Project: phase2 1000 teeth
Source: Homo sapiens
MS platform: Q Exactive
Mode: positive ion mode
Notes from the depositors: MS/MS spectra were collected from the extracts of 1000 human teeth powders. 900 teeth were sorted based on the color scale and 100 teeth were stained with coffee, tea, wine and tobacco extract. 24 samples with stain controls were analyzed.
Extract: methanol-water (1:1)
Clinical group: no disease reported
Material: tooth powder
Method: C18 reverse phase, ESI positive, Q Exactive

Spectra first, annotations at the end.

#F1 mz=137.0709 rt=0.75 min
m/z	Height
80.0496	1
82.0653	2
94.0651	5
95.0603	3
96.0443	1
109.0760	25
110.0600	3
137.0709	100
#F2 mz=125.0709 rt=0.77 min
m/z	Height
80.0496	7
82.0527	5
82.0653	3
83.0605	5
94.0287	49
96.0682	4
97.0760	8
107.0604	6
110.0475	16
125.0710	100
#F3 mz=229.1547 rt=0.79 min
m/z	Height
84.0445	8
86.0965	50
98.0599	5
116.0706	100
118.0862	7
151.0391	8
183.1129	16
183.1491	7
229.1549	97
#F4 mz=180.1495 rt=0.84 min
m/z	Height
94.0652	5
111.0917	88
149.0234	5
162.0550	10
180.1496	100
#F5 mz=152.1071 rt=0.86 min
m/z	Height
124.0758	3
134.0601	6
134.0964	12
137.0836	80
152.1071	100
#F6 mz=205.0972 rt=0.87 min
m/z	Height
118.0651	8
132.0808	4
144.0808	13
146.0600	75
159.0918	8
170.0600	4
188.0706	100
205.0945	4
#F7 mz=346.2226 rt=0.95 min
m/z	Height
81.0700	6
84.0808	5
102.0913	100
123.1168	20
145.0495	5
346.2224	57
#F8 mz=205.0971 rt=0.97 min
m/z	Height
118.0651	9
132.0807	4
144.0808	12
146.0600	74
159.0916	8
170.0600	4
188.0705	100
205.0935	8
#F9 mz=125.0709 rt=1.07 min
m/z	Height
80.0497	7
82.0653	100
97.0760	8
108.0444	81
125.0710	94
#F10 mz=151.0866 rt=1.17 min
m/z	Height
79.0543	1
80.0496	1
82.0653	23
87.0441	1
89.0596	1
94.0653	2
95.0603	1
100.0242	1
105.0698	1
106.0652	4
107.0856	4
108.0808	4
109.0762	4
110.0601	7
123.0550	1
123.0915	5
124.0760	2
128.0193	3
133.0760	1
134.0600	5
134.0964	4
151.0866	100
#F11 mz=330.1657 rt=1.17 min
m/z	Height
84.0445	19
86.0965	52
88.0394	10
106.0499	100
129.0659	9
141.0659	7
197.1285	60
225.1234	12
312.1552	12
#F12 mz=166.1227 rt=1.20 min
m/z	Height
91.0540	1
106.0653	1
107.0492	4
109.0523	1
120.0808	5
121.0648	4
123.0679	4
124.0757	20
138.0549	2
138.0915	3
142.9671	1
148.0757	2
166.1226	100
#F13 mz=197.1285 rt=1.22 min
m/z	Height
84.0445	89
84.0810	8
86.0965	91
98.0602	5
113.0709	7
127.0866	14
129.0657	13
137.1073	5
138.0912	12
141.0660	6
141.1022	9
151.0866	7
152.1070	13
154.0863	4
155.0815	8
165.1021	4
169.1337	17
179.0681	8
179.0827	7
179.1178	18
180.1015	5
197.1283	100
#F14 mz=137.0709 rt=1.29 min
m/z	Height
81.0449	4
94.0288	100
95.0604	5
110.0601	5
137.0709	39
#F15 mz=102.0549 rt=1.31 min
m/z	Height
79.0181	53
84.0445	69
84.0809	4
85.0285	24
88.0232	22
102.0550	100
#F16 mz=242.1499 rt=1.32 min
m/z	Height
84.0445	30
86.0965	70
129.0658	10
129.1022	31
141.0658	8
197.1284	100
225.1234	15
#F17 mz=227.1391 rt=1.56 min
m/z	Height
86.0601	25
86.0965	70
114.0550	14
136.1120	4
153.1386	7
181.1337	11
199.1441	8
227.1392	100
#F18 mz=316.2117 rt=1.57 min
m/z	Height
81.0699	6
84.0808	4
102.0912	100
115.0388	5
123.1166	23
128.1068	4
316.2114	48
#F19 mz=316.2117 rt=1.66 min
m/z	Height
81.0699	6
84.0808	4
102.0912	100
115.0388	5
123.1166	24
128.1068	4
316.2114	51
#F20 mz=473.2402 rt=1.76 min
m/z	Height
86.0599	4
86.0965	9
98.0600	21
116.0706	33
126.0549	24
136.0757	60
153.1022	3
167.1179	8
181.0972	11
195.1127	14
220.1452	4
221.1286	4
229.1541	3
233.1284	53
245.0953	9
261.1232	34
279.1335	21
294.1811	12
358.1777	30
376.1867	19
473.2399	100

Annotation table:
F1 (137.0709): Composition C7H9N2O+; not identified further.
Assigned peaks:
m/z 80.0496 C5H6N+ (loss of C2H3NO)
m/z 82.0653 C5H8N+ (loss of C2HNO)
m/z 94.0651 C6H8N+ (loss of HNCO)
m/z 95.0603 C5H7N2+ (loss of C2H2O)
m/z 96.0443 C5H6NO+ (loss of C2H3N)
m/z 109.0760 C6H9N2+ (loss of CO)
m/z 110.0600 C6H8NO+ (loss of HCN)
m/z 137.0709 precursor
F2 (125.0709): Likely formula C6H8N2O ([M+H]+, ion C6H9N2O+).
Assigned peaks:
m/z 80.0496 C5H6N+ (loss of CH3NO)
m/z 82.0653 C5H8N+ (loss of HNCO)
m/z 83.0605 C4H7N2+ (loss of C2H2O)
m/z 94.0287 C5H4NO+ (loss of CH5N)
m/z 97.0760 C5H9N2+ (loss of CO)
m/z 107.0604 C6H7N2+ (loss of H2O)
m/z 110.0475 C5H6N2O+•
m/z 125.0710 precursor
F3 (229.1547): Likely formula C11H20N2O3 ([M+H]+, ion C11H21N2O3+). Likely class: Carboxylic acids and derivatives. (p = 0.96).
Assigned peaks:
m/z 84.0445 C4H6NO+
m/z 86.0965 C5H12N+
m/z 98.0599 C5H8NO+
m/z 116.0706 C5H10NO2+
m/z 118.0862 C5H12NO2+
m/z 183.1129 C9H15N2O2+ (loss of C2H6O)
m/z 183.1491 C10H19N2O+ (loss of CH2O2)
m/z 229.1549 precursor
Candidates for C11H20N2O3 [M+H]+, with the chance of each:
0.05 Leucylproline, CC(C)CC(N)C(=O)N1CCCC1C(=O)O
0.04 Pro-ile, CCC(C)C(NC(=O)C1CCCN1)C(=O)O
0.04 H-Ile-Pro-OH, CCC(C)C(N)C(=O)N1CCCC1C(=O)O
0.87 none of these
F4 (180.1495): Ion formula probably C10H18N3+.
Assigned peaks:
m/z 94.0652 C6H8N+ (loss of C4H10N2)
m/z 111.0917 C6H11N2+ (loss of C4H7N)
m/z 180.1496 precursor
F5 (152.1071): Likely formula C9H13NO ([M+H]+, ion C9H14NO+).
Assigned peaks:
m/z 124.0758 C7H10NO+ (loss of C2H4)
m/z 134.0964 C9H12N+ (loss of H2O)
m/z 137.0836 C8H11NO+•
m/z 152.1071 precursor
F6 (205.0972): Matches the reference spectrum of Tryptophan. Formula C11H12N2O2, ion [M+H]+, structure NC(Cc1c[nH]c2ccccc12)C(=O)O. Alternative with the same formula: O=C(O)CNCc1c[nH]c2ccccc12. Class: Organoheterocyclic compounds > Indoles and derivatives.
Assigned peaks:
m/z 118.0651 C8H8N+ (loss of C3H5NO2)
m/z 132.0808 C9H10N+ (loss of C2H3NO2)
m/z 144.0808 C10H10N+ (loss of CH3NO2)
m/z 146.0600 C9H8NO+ (loss of C2H5NO)
m/z 159.0918 C10H11N2+ (loss of CH2O2)
m/z 170.0600 C11H8NO+ (loss of H2O + NH3)
m/z 188.0706 C11H10NO2+ (loss of NH3)
F7 (346.2226): Likely formula C17H31NO6 ([M+H]+, ion C17H32NO6+). (p = 0.99).
Assigned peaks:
m/z 81.0700 C6H9+
m/z 84.0808 C5H10N+
m/z 102.0913 C5H12NO+
m/z 123.1168 C9H15+
m/z 145.0495 C6H9O4+
m/z 346.2224 precursor
Candidates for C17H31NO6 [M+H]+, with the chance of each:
0.16 CC1(C)CC(OC(=O)CCC(=O)OCCO)CC(C)(C)N1CCO (in silico)
0.05 CC1(C)CC(OCCOC(=O)CCC(=O)O)CC(C)(C)N1CCO (in silico)
0.79 none of these
F8 (205.0971): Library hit: Tryptophan; C11H12N2O2; [M+H]+; OC(=O)C(N)Cc1c[nH]c2ccccc12. Could also be O=C(O)CNCc1c[nH]c2ccccc12. Belongs to Organoheterocyclic compounds / Indoles and derivatives.
Assigned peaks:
m/z 118.0651 C8H8N+ (loss of C3H5NO2)
m/z 132.0807 C9H10N+ (loss of C2H3NO2)
m/z 144.0808 C10H10N+ (loss of CH3NO2)
m/z 146.0600 C9H8NO+ (loss of C2H5NO)
m/z 159.0916 C10H11N2+ (loss of CH2O2)
m/z 170.0600 C11H8NO+ (loss of H2O + NH3)
m/z 188.0705 C11H10NO2+ (loss of NH3)
F9 (125.0709): Likely formula C6H8N2O ([M+H]+, ion C6H9N2O+). (p = 0.93).
Assigned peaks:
m/z 80.0497 C5H6N+ (loss of CH3NO)
m/z 82.0653 C5H8N+ (loss of HNCO)
m/z 97.0760 C5H9N2+ (loss of CO)
m/z 108.0444 C6H6NO+ (loss of NH3)
m/z 125.0710 precursor
F10 (151.0866): Composition C8H11N2O+; not identified further.
Assigned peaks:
m/z 79.0543 C6H7+ (loss of C2H4N2O)
m/z 80.0496 C5H6N+ (loss of C3H5NO)
m/z 82.0653 C5H8N+ (loss of C3H3NO)
m/z 94.0653 C6H8N+ (loss of C2H3NO)
m/z 95.0603 C5H7N2+ (loss of C3H4O)
m/z 106.0652 C7H8N+ (loss of CH3NO)
m/z 108.0808 C7H10N+ (loss of HNCO)
m/z 109.0762 C6H9N2+ (loss of C2H2O)
m/z 110.0601 C6H8NO+ (loss of C2H3N)
m/z 123.0550 C6H7N2O+ (loss of C2H4)
m/z 123.0915 C7H11N2+ (loss of CO)
m/z 124.0760 C7H10NO+ (loss of HCN)
m/z 133.0760 C8H9N2+ (loss of H2O)
m/z 134.0600 C8H8NO+ (loss of NH3)
m/z 151.0866 precursor
F11 (330.1657): Composition C14H24N3O6+; not identified further. Likely class: Carboxylic acids and derivatives. (p = 1.00).
Assigned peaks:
m/z 84.0445 C4H6NO+
m/z 86.0965 C5H12N+
m/z 88.0394 C3H6NO2+
m/z 106.0499 C3H8NO3+
m/z 129.0659 C5H9N2O2+
m/z 141.0659 C6H9N2O2+
m/z 197.1285 C10H17N2O2+
m/z 225.1234 C11H17N2O3+
m/z 312.1552 C14H22N3O5+ (loss of H2O)
Candidates, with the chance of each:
0.12 Glu-Leu-Ser, CC(C)CC(NC(=O)C(N)CCC(=O)O)C(=O)NC(CO)C(=O)O as [M+H-H2O]+
0.07 CC(C)CC(NC(=O)C1CCC(=O)N1)C(=O)NC(CO)C(=O)O as [M+H]+ (in silico)
0.04 Glu-Ile-Ser, CCC(C)C(NC(=O)C(N)CCC(=O)O)C(=O)NC(CO)C(=O)O as [M+H-H2O]+
0.77 none of these
F12 (166.1227): Composition C10H16NO+; not identified further. (p = 1.00).
Assigned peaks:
m/z 91.0540 C7H7+ (loss of C3H9NO)
m/z 106.0653 C7H8N+ (loss of C3H8O)
m/z 107.0492 C7H7O+ (loss of C3H9N)
m/z 120.0808 C8H10N+ (loss of C2H6O)
m/z 121.0648 C8H9O+ (loss of C2H7N)
m/z 123.0679 C7H9NO+•
m/z 124.0757 C7H10NO+ (loss of C3H6)
m/z 138.0915 C8H12NO+ (loss of C2H4)
m/z 166.1226 precursor
F13 (197.1285): Composition C10H17N2O2+; not identified further. (p = 0.98).
Assigned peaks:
m/z 84.0445 C4H6NO+
m/z 84.0810 C5H10N+
m/z 86.0965 C5H12N+
m/z 98.0602 C5H8NO+ (loss of C5H9NO)
m/z 113.0709 C5H9N2O+ (loss of C5H8O)
m/z 127.0866 C6H11N2O+ (loss of C4H6O)
m/z 129.0657 C5H9N2O2+ (loss of C5H8)
m/z 137.1073 C8H13N2+ (loss of C2H4O2)
m/z 138.0912 C8H12NO+ (loss of C2H5NO)
m/z 141.0660 C6H9N2O2+ (loss of C4H8)
m/z 141.1022 C7H13N2O+ (loss of C3H4O)
m/z 151.0866 C8H11N2O+ (loss of C2H6O)
m/z 152.1070 C9H14NO+ (loss of CH3NO)
m/z 154.0863 C8H12NO2+ (loss of C2H5N)
m/z 155.0815 C7H11N2O2+ (loss of C3H6)
m/z 165.1021 C9H13N2O+ (loss of CH4O)
m/z 169.1337 C9H17N2O+ (loss of CO)
m/z 179.1178 C10H15N2O+ (loss of H2O)
m/z 180.1015 C10H14NO2+ (loss of NH3)
m/z 197.1283 precursor
F14 (137.0709): Composition C7H9N2O+; not identified further. (p = 0.98).
Assigned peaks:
m/z 81.0449 C4H5N2+ (loss of C3H4O)
m/z 94.0288 C5H4NO+ (loss of C2H5N)
m/z 95.0604 C5H7N2+ (loss of C2H2O)
m/z 110.0601 C6H8NO+ (loss of HCN)
m/z 137.0709 precursor
F15 (102.0549): Likely formula C4H7NO2 ([M+H]+, ion C4H8NO2+).
Assigned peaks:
m/z 84.0445 C4H6NO+ (loss of H2O)
m/z 85.0285 C4H5O2+ (loss of NH3)
m/z 102.0550 precursor
Candidates, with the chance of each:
0.19 .gamma.-Amino-.beta.-hydroxybutyric acid, NCC(O)CC(=O)O as [M+H-H2O]+
0.04 4-aminobut-2-enoic acid, NCC=CC(=O)O as [M+H]+
0.03 3-iminobutanoic acid, CC(=N)CC(=O)O as [M+H]+
0.74 none of these
F16 (242.1499): Composition C11H20N3O3+; not identified further. Likely class: Carboxylic acids and derivatives.
Assigned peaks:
m/z 84.0445 C4H6NO+
m/z 86.0965 C5H12N+
m/z 129.0658 C5H9N2O2+
m/z 129.1022 C6H13N2O+
m/z 141.0658 C6H9N2O2+
m/z 197.1284 C10H17N2O2+ (loss of CH3NO)
m/z 225.1234 C11H17N2O3+ (loss of NH3)
Candidates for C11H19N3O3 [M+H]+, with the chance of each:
0.30 CC(C)CC1NC(=O)C(CCC(N)=O)NC1=O
0.06 CC(C)CC(NC(=O)C1CCC(=O)N1)C(N)=O
0.03 CC(C)CC(N)C(=O)NC(=O)C1CCC(=O)N1 (in silico)
0.61 none of these
F17 (227.1391): Likely formula C11H18N2O3 ([M+H]+, ion C11H19N2O3+). Likely class: Carboxylic acids and derivatives. (p = 0.97).
Assigned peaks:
m/z 86.0601 C4H8NO+
m/z 86.0965 C5H12N+
m/z 114.0550 C5H8NO2+
m/z 136.1120 C9H14N+ (loss of C2H5NO3)
m/z 153.1386 C9H17N2+ (loss of C2H2O3)
m/z 181.1337 C10H17N2O+ (loss of CH2O2)
m/z 199.1441 C10H19N2O2+ (loss of CO)
m/z 227.1392 precursor
Candidates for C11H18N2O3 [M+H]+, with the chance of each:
0.27 CC(C)CC1NC(=O)C2C(O)CCN2C1=O
0.12 cyclo(L-Leu-L-4-Hyp), CC(C)CC1NC(=O)C2CC(O)CN2C1=O
0.09 cyclo(2-Hydroxy-Pro-Leu), CC(C)CC1NC(=O)C2(O)CCCN2C1=O
0.06 CCC(C)C1NC(=O)C2C(O)CCN2C1=O
0.06 CC(C)CC1N=C(O)C2CCC(O)N2C1=O
0.40 none of these
F18 (316.2117): Likely formula C16H29NO5 ([M+H]+, ion C16H30NO5+). Likely class: Fatty Acyls.
Assigned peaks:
m/z 81.0699 C6H9+
m/z 84.0808 C5H10N+
m/z 102.0912 C5H12NO+
m/z 115.0388 C5H7O3+
m/z 123.1166 C9H15+
m/z 128.1068 C7H14NO+
m/z 316.2114 precursor
Candidates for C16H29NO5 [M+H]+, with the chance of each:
0.11 COC(=O)CCC(=O)OCCN1C(C)(C)CC(O)CC1(C)C
0.03 CC1(C)CC(OC(=O)CCCC(=O)O)CC(C)(C)N1CCO (in silico)
0.03 COC(=O)CCC(=O)OC1CC(C)(C)N(CCO)C(C)(C)C1 (in silico)
0.83 none of these
F19 (316.2117): Likely formula C16H29NO5 ([M+H]+, ion C16H30NO5+). Likely class: Fatty Acyls.
Assigned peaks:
m/z 81.0699 C6H9+
m/z 84.0808 C5H10N+
m/z 102.0912 C5H12NO+
m/z 115.0388 C5H7O3+
m/z 123.1166 C9H15+
m/z 128.1068 C7H14NO+
m/z 316.2114 precursor
Candidates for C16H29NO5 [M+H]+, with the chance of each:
0.11 COC(=O)CCC(=O)OCCN1C(C)(C)CC(O)CC1(C)C
0.03 CC1(C)CC(OC(=O)CCCC(=O)O)CC(C)(C)N1CCO (in silico)
0.03 COC(=O)CCC(=O)OC1CC(C)(C)N(CCO)C(C)(C)C1 (in silico)
0.83 none of these
F20 (473.2402): Likely formula C24H32N4O6 ([M+H]+, ion C24H33N4O6+). Likely class: Polypeptides.
Assigned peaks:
m/z 86.0599 C4H8NO+
m/z 86.0965 C5H12N+
m/z 98.0600 C5H8NO+
m/z 116.0706 C5H10NO2+
m/z 126.0549 C6H8NO2+
m/z 136.0757 C8H10NO+
m/z 153.1022 C8H13N2O+
m/z 167.1179 C9H15N2O+
m/z 181.0972 C9H13N2O2+
m/z 195.1127 C10H15N2O2+
m/z 220.1452 C12H18N3O+
m/z 221.1286 C12H17N2O2+
m/z 229.1541 C11H21N2O3+
m/z 233.1284 C13H17N2O2+
m/z 245.0953 C18H13O+
m/z 261.1232 C14H17N2O3+
m/z 279.1335 C14H19N2O4+
m/z 294.1811 C15H24N3O3+
m/z 376.1867 C19H26N3O5+ (loss of C5H7NO)
m/z 473.2399 precursor
Candidates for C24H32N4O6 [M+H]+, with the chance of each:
0.23 O=C(O)C1CCCN1C(=O)C(Cc1ccc(O)cc1)NC(=O)C1CCCN1C(=O)C1CCCN1 (in silico)
0.77 none of these
